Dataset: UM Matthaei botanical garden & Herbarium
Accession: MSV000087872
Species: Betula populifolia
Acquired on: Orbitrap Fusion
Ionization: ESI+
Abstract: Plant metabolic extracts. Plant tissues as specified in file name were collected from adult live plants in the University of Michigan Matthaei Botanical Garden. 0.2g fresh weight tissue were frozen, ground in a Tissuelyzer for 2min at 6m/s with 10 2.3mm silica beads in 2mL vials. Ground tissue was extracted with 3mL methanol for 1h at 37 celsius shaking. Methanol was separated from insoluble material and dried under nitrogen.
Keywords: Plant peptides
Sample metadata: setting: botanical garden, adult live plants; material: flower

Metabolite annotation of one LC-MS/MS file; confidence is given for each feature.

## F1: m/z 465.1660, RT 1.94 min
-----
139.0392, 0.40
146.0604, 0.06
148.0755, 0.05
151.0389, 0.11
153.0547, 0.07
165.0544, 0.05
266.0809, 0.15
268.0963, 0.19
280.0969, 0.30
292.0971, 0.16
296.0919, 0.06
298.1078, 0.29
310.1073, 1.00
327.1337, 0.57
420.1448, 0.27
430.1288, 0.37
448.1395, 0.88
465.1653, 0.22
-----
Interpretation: C25H25N2O7+; most likely C25H24N2O7 as [M+H]+. No structure assigned. (p = 0.94).
Assigned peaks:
465.1653 = C25H25N2O7+ (precursor)
448.1395 = C25H22NO7+ (NH3 lost)
430.1288 = C25H20NO6+ (H2O + NH3 lost)
420.1448 = C24H22NO6+ (CH3NO lost)
327.1337 = C18H19N2O4+ (C7H6O3 lost)
310.1073 = C18H16NO4+ (C7H9NO3 lost)
298.1078 = C17H16NO4+ (C8H9NO3 lost)
296.0919 = C17H14NO4+ (C8H11NO3 lost)
292.0971 = C18H14NO3+ (C7H11NO4 lost)
280.0969 = C17H14NO3+ (C8H11NO4 lost)
268.0963 = C16H14NO3+ (C9H11NO4 lost)
266.0809 = C16H12NO3+ (C9H13NO4 lost)
165.0544 = C9H9O3+
153.0547 = C8H9O3+
151.0389 = C8H7O3+
148.0755 = C9H10NO+
146.0604 = C9H8NO+
139.0392 = C7H7O3+

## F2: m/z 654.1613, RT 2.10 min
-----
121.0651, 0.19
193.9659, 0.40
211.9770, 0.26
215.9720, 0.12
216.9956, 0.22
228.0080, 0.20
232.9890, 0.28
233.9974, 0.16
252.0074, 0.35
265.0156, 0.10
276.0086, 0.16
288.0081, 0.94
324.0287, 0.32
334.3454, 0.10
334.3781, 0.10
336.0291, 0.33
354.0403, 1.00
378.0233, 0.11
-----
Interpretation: No confident match or formula.

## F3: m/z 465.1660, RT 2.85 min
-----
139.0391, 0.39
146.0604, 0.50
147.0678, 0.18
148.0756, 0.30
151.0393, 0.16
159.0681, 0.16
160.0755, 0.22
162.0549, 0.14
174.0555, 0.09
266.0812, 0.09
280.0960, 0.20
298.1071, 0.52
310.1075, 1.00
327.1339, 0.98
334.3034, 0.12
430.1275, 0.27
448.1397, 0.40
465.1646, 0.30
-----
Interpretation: C25H25N2O7+; most likely C25H24N2O7 as [M+H]+. No structure assigned. (p = 0.96).
Assigned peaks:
465.1646 = C25H25N2O7+ (precursor)
448.1397 = C25H22NO7+ (NH3 lost)
430.1275 = C25H20NO6+ (H2O + NH3 lost)
327.1339 = C18H19N2O4+ (C7H6O3 lost)
310.1075 = C18H16NO4+ (C7H9NO3 lost)
298.1071 = C17H16NO4+ (C8H9NO3 lost)
280.0960 = C17H14NO3+ (C8H11NO4 lost)
266.0812 = C16H12NO3+ (C9H13NO4 lost)
174.0555 = C10H8NO2+
162.0549 = C9H8NO2+
160.0755 = C10H10NO+
159.0681 = C10H9NO+•
151.0393 = C8H7O3+
148.0756 = C9H10NO+
147.0678 = C9H9NO+•
146.0604 = C9H8NO+
139.0391 = C7H7O3+

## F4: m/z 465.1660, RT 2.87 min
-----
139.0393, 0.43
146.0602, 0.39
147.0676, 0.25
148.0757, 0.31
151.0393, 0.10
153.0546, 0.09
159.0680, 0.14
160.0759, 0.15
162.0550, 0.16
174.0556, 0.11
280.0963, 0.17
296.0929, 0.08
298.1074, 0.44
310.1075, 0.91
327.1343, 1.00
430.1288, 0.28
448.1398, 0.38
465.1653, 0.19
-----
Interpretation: C25H25N2O7+; most likely C25H24N2O7 as [M+H]+. No structure assigned. (p = 0.96).
Assigned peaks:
465.1653 = C25H25N2O7+ (precursor)
448.1398 = C25H22NO7+ (NH3 lost)
430.1288 = C25H20NO6+ (H2O + NH3 lost)
327.1343 = C18H19N2O4+ (C7H6O3 lost)
310.1075 = C18H16NO4+ (C7H9NO3 lost)
298.1074 = C17H16NO4+ (C8H9NO3 lost)
296.0929 = C17H14NO4+ (C8H11NO3 lost)
280.0963 = C17H14NO3+ (C8H11NO4 lost)
174.0556 = C10H8NO2+
162.0550 = C9H8NO2+
160.0759 = C10H10NO+
159.0680 = C10H9NO+•
153.0546 = C8H9O3+
151.0393 = C8H7O3+
148.0757 = C9H10NO+
147.0676 = C9H9NO+•
146.0602 = C9H8NO+
139.0393 = C7H7O3+

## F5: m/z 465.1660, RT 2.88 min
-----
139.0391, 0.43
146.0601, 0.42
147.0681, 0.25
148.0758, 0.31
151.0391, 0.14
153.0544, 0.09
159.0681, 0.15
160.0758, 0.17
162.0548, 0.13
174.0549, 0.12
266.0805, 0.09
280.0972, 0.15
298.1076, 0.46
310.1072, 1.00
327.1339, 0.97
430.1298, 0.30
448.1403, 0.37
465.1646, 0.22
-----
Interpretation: C25H25N2O7+; most likely C25H24N2O7 as [M+H]+. No structure assigned. (p = 0.96).
Assigned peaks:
465.1646 = C25H25N2O7+ (precursor)
448.1403 = C25H22NO7+ (NH3 lost)
430.1298 = C25H20NO6+ (H2O + NH3 lost)
327.1339 = C18H19N2O4+ (C7H6O3 lost)
310.1072 = C18H16NO4+ (C7H9NO3 lost)
298.1076 = C17H16NO4+ (C8H9NO3 lost)
280.0972 = C17H14NO3+ (C8H11NO4 lost)
266.0805 = C16H12NO3+ (C9H13NO4 lost)
174.0549 = C10H8NO2+
162.0548 = C9H8NO2+
160.0758 = C10H10NO+
159.0681 = C10H9NO+•
153.0544 = C8H9O3+
151.0391 = C8H7O3+
148.0758 = C9H10NO+
147.0681 = C9H9NO+•
146.0601 = C9H8NO+
139.0391 = C7H7O3+

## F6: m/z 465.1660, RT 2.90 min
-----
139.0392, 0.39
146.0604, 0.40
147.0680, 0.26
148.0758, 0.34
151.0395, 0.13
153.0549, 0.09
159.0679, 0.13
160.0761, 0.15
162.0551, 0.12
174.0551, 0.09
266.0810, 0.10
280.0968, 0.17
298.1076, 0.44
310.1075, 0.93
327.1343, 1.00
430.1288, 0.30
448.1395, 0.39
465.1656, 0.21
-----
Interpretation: C25H25N2O7+; most likely C25H24N2O7 as [M+H]+. No structure assigned. (p = 0.96).
Assigned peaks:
465.1656 = C25H25N2O7+ (precursor)
448.1395 = C25H22NO7+ (NH3 lost)
430.1288 = C25H20NO6+ (H2O + NH3 lost)
327.1343 = C18H19N2O4+ (C7H6O3 lost)
310.1075 = C18H16NO4+ (C7H9NO3 lost)
298.1076 = C17H16NO4+ (C8H9NO3 lost)
280.0968 = C17H14NO3+ (C8H11NO4 lost)
266.0810 = C16H12NO3+ (C9H13NO4 lost)
174.0551 = C10H8NO2+
162.0551 = C9H8NO2+
160.0761 = C10H10NO+
159.0679 = C10H9NO+•
153.0549 = C8H9O3+
151.0395 = C8H7O3+
148.0758 = C9H10NO+
147.0680 = C9H9NO+•
146.0604 = C9H8NO+
139.0392 = C7H7O3+

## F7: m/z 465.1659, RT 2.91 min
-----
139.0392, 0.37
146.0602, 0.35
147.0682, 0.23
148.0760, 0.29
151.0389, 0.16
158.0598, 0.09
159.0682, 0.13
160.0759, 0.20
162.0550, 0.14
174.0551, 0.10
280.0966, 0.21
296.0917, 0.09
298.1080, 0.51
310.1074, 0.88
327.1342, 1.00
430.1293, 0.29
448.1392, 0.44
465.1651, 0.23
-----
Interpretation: C25H25N2O7+; most likely C25H24N2O7 as [M+H]+. No structure assigned. (p = 0.96).
Assigned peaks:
465.1651 = C25H25N2O7+ (precursor)
448.1392 = C25H22NO7+ (NH3 lost)
430.1293 = C25H20NO6+ (H2O + NH3 lost)
327.1342 = C18H19N2O4+ (C7H6O3 lost)
310.1074 = C18H16NO4+ (C7H9NO3 lost)
298.1080 = C17H16NO4+ (C8H9NO3 lost)
296.0917 = C17H14NO4+ (C8H11NO3 lost)
280.0966 = C17H14NO3+ (C8H11NO4 lost)
174.0551 = C10H8NO2+
162.0550 = C9H8NO2+
160.0759 = C10H10NO+
159.0682 = C10H9NO+•
158.0598 = C10H8NO+
151.0389 = C8H7O3+
148.0760 = C9H10NO+
147.0682 = C9H9NO+•
146.0602 = C9H8NO+
139.0392 = C7H7O3+

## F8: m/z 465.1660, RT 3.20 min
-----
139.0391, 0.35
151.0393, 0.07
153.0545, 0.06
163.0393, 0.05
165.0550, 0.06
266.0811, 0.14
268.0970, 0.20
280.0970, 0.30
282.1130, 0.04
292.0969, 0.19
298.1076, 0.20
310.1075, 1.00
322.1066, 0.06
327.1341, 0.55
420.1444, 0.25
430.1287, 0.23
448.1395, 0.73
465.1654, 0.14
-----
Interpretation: C25H25N2O7+; most likely C25H24N2O7 as [M+H]+. No structure assigned. (p = 0.92).
Assigned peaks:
465.1654 = C25H25N2O7+ (precursor)
448.1395 = C25H22NO7+ (NH3 lost)
430.1287 = C25H20NO6+ (H2O + NH3 lost)
420.1444 = C24H22NO6+ (CH3NO lost)
327.1341 = C18H19N2O4+ (C7H6O3 lost)
322.1066 = C19H16NO4+ (C6H9NO3 lost)
310.1075 = C18H16NO4+ (C7H9NO3 lost)
298.1076 = C17H16NO4+ (C8H9NO3 lost)
292.0969 = C18H14NO3+ (C7H11NO4 lost)
282.1130 = C17H16NO3+ (C8H9NO4 lost)
280.0970 = C17H14NO3+ (C8H11NO4 lost)
268.0970 = C16H14NO3+ (C9H11NO4 lost)
266.0811 = C16H12NO3+ (C9H13NO4 lost)
165.0550 = C9H9O3+
163.0393 = C9H7O3+
153.0545 = C8H9O3+
151.0393 = C8H7O3+
139.0391 = C7H7O3+
